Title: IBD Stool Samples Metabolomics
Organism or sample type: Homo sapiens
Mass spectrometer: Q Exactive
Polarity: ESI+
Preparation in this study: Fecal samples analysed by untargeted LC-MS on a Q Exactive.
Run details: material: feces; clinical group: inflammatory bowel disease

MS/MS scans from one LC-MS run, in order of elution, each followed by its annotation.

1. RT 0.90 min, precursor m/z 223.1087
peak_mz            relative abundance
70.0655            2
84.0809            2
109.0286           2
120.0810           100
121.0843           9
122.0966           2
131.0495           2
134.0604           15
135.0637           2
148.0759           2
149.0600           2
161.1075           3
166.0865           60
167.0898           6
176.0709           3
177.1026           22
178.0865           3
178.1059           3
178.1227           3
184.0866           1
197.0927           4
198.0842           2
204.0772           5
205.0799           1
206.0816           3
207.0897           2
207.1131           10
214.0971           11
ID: Tentative: Glycyl-L-phenylalanine (C11H14N2O3, [M+H]+), NCC(=O)NC(Cc1ccccc1)C(=O)O, or a close isomer. Compound class: Carboxylic acids and derivatives.

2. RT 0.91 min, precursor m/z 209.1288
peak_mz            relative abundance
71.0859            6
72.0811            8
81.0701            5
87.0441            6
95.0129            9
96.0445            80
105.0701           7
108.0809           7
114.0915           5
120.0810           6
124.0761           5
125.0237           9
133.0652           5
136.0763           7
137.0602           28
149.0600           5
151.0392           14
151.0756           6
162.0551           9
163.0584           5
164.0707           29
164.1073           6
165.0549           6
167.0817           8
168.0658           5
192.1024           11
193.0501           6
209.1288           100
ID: Composition C11H17N2O2+; not identified further. (p = 0.98)

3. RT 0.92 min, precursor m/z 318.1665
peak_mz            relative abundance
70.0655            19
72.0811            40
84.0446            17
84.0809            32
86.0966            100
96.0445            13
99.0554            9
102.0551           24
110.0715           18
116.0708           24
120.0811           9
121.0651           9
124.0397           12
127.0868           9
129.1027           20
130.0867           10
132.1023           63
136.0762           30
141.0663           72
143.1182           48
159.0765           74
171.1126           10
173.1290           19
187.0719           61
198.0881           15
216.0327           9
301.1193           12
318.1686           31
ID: Ion C13H24N3O6+, likely [M+H]+ of C13H23N3O6; structure open. (p = 0.97)

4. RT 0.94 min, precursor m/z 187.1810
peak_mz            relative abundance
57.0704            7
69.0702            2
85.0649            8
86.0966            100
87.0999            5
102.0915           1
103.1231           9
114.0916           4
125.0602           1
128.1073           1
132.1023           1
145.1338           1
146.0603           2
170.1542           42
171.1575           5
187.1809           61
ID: Ion C10H23N2O+, likely [M+H]+ of C10H22N2O; structure open. (p = 0.99).
Structure candidates for C10H22N2O [M+H]+, most likely first: C5:0 Cadaverine, CCCCC(=O)NCCCCCN (in silico), p=6%; N-(5-aminopentyl)-3-methylbutanamide, CC(C)CC(=O)NCCCCCN (in silico), p=5%; other, p=89%

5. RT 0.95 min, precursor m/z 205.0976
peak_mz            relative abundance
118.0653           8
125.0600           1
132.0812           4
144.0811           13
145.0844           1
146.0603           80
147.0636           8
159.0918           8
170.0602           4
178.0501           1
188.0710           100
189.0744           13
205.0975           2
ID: Neutral formula C11H12N2O2 ([M+H]+); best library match Tryptophan, SMILES NC(Cc1c[nH]c2ccccc12)C(=O)O. The isomer O=C(O)CNCc1c[nH]c2ccccc12 fits about as well.

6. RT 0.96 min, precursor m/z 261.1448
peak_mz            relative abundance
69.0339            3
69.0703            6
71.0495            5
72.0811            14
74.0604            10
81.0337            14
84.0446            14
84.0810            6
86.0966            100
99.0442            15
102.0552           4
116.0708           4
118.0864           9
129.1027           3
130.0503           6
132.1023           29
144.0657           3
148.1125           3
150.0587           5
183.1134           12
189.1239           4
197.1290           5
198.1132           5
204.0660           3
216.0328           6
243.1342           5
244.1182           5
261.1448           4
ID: Ion C11H21N2O5+, likely [M+H]+ of C11H20N2O5; structure open. Class: Carboxylic acids and derivatives. (p = 0.97).
Structure candidates for C11H20N2O5 [M+H]+, most likely first: gamma-Glu-Ile, CCC(C)C(NC(=O)CCC(N)C(=O)O)C(=O)O, p=5%; gamma-Glutamylleucine, CC(C)CC(NC(=O)CCC(N)C(=O)O)C(=O)O, p=4%; glutamylisoleucine, CCC(C)C(NC(=O)C(N)CCC(=O)O)C(=O)O, p=3%; other, p=88%

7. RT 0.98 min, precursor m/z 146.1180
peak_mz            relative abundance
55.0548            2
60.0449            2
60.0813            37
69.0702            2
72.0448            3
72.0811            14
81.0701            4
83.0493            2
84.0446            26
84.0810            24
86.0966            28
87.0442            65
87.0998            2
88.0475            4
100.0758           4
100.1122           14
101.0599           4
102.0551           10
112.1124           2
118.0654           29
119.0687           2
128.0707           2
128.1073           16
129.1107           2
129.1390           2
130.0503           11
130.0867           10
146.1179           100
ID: Composition C7H16NO2+; not identified further. (p = 1.00)

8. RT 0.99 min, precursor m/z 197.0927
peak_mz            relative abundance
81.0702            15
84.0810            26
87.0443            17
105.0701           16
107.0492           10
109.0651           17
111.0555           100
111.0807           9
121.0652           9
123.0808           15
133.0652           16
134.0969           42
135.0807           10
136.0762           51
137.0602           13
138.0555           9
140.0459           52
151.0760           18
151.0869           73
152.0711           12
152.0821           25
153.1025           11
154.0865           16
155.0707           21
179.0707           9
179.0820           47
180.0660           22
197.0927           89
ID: Composition C9H13N2O3+; not identified further. (p = 0.93)

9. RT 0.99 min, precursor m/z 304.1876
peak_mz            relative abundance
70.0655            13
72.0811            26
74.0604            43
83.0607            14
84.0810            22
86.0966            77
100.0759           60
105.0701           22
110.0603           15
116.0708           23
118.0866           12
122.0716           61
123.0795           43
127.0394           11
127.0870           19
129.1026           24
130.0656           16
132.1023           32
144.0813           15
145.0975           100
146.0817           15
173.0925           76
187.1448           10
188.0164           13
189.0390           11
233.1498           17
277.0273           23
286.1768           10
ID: Ion C13H26N3O5+, likely [M+H]+ of C13H25N3O5; structure open. (p = 0.94).
Structure candidates for C13H25N3O5 [M+H]+, most likely first: Ala-Thr-Leu, CC(C)CC(NC(=O)C(NC(=O)C(C)N)C(C)O)C(=O)O, p=8%; Ala-Thr-Ile, CCC(C)C(NC(=O)C(NC(=O)C(C)N)C(C)O)C(=O)O, p=5%; other, p=87%

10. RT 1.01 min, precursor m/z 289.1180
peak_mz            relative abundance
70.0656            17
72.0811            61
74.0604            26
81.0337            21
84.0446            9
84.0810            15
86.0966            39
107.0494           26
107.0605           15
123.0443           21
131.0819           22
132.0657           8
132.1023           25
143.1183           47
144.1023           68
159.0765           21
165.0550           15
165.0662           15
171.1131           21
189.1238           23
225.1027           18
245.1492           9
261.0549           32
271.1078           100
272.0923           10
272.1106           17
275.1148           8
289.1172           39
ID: Formula C15H16N2O4 ([M+H]+), rings plus double bonds: 9. No structure assigned.

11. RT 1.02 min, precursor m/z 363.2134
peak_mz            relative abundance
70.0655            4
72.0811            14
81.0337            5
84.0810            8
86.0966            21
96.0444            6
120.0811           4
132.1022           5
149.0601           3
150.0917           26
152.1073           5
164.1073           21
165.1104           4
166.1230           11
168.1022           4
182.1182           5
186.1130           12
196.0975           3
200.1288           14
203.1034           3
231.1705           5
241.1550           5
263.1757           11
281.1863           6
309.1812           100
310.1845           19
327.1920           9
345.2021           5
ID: Ion C16H31N2O7+, likely [M+H]+ of C16H30N2O7; structure open. (p = 0.83)

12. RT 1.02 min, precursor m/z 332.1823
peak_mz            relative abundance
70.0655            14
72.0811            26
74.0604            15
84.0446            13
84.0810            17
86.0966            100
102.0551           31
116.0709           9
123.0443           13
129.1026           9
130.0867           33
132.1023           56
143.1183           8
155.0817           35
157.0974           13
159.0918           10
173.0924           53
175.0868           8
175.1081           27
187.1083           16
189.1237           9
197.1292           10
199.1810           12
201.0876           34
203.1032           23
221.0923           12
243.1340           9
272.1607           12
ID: Ion C14H26N3O6+, likely [M+H]+ of C14H25N3O6; structure open. (p = 0.98)

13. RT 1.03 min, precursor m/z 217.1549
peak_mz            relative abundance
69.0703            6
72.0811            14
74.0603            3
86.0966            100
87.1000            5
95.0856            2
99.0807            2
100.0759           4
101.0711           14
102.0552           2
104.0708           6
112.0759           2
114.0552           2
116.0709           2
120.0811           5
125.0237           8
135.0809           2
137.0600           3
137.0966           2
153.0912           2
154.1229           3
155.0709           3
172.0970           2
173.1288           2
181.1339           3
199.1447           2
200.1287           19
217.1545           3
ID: Ion C10H21N2O3+, likely [M+H]+ of C10H20N2O3; structure open. Class: Carboxylic acids and derivatives. (p = 0.95).
Structure candidates for C10H20N2O3 [M+H]+, most likely first: CCCCCC(=O)NC(CCN)C(=O)O (in silico), p=21%; other, p=79%

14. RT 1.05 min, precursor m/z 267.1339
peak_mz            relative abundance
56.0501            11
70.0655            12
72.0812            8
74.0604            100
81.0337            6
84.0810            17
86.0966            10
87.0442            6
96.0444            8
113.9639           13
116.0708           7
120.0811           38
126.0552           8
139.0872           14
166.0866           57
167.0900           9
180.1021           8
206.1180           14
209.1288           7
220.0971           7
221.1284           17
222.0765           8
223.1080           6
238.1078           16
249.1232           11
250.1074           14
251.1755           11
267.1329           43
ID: Formula C13H18N2O4, ion [M+H]+. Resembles H-Thr-Phe-OH (C(Cc1ccccc1)(NC(=O)C(N)C(C)O)C(=O)O) but not peak for peak; possibly an isomer. Belongs to Carboxylic acids and derivatives.

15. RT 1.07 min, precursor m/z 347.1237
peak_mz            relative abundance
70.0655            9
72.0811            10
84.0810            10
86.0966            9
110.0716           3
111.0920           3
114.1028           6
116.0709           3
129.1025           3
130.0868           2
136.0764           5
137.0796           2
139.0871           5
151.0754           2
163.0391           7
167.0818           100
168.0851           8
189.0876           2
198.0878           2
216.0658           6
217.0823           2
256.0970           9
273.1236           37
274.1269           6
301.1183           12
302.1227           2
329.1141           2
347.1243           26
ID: Ion C17H19N2O6+, likely [M+H]+ of C17H18N2O6; structure open. (p = 0.93)

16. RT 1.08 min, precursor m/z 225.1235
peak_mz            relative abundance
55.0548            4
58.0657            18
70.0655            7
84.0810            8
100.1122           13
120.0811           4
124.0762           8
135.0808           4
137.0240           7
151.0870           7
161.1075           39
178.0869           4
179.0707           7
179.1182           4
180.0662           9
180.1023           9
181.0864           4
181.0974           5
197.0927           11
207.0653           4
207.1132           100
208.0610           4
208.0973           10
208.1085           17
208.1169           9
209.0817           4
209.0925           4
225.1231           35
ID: Ion C11H17N2O3+, likely [M+H]+ of C11H16N2O3; structure open. (p = 0.84)

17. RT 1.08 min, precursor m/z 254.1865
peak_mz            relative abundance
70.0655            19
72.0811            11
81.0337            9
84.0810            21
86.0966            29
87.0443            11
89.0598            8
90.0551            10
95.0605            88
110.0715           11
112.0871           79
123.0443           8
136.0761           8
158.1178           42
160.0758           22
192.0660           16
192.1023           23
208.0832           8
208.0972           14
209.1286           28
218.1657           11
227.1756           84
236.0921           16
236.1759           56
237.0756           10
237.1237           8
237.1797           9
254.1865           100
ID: Ion C13H24N3O2+, likely [M+H]+ of C13H23N3O2; structure open. (p = 0.90)

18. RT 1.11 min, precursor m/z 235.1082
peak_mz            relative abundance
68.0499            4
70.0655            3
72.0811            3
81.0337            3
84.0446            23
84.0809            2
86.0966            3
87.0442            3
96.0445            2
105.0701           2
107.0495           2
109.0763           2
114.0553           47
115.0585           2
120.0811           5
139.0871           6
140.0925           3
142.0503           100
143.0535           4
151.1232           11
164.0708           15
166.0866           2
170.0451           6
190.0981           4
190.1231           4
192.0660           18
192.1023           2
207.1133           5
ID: Composition C12H15N2O3+; not identified further. (p = 0.93)

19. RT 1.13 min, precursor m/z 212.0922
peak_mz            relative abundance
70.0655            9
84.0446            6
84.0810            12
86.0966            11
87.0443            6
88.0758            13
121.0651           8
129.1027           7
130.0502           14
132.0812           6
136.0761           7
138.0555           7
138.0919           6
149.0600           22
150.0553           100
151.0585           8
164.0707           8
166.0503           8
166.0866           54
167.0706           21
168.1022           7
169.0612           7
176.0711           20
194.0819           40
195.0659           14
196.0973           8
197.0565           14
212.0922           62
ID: Ion C10H14NO4+, likely [M+H]+ of C10H13NO4; structure open. (p = 0.86)

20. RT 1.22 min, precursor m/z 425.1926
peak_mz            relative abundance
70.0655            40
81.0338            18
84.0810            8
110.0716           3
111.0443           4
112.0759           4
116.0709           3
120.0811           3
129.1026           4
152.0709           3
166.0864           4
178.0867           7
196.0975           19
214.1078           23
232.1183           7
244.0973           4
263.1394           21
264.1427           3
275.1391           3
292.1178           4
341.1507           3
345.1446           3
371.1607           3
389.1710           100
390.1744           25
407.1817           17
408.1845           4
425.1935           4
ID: Ion C20H29N2O8+, likely [M+H]+ of C20H28N2O8; structure open. Class: Carboxylic acids and derivatives. (p = 0.98).
Structure candidates for C20H28N2O8 [M+H]+, most likely first: O=C(O)C(Cc1ccccc1)NC(=O)C1CCCN1CC(=O)C(O)C(O)C(O)CO (in silico), p=10%; O=C(O)C(Cc1ccccc1)NC(=O)C1CCCN1CC1(O)OC(CO)C(O)C1O (in silico), p=9%; other, p=81%

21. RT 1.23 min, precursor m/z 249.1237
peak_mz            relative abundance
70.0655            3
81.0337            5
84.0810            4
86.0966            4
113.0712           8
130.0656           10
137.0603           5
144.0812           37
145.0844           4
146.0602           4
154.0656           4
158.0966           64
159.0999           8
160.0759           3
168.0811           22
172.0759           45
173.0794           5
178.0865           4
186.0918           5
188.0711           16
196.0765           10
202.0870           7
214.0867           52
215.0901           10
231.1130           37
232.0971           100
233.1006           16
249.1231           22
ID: Ion C13H17N2O3+, likely [M+H]+ of C13H16N2O3; structure open. (p = 0.79).
Structure candidates for C13H16N2O3 [M+H]+, most likely first: 2-amino-3-[2-(2-hydroxyethyl)-1H-indol-3-yl]propanoic acid, NC(Cc1c(CCO)[nH]c2ccccc12)C(=O)O, p=19%; NC(CC12OCCC1Nc1ccccc12)C(=O)O, p=3%; NC(CC12CCOC1Nc1ccccc12)C(=O)O, p=3%; other, p=75%

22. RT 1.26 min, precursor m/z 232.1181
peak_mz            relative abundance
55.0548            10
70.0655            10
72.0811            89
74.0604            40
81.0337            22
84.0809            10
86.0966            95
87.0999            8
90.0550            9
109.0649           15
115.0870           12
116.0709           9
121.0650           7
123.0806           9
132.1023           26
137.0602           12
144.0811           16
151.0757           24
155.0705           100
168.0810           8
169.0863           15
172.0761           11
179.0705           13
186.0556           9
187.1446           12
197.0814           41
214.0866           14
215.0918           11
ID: Composition C10H18NO5+; not identified further. (p = 1.00)
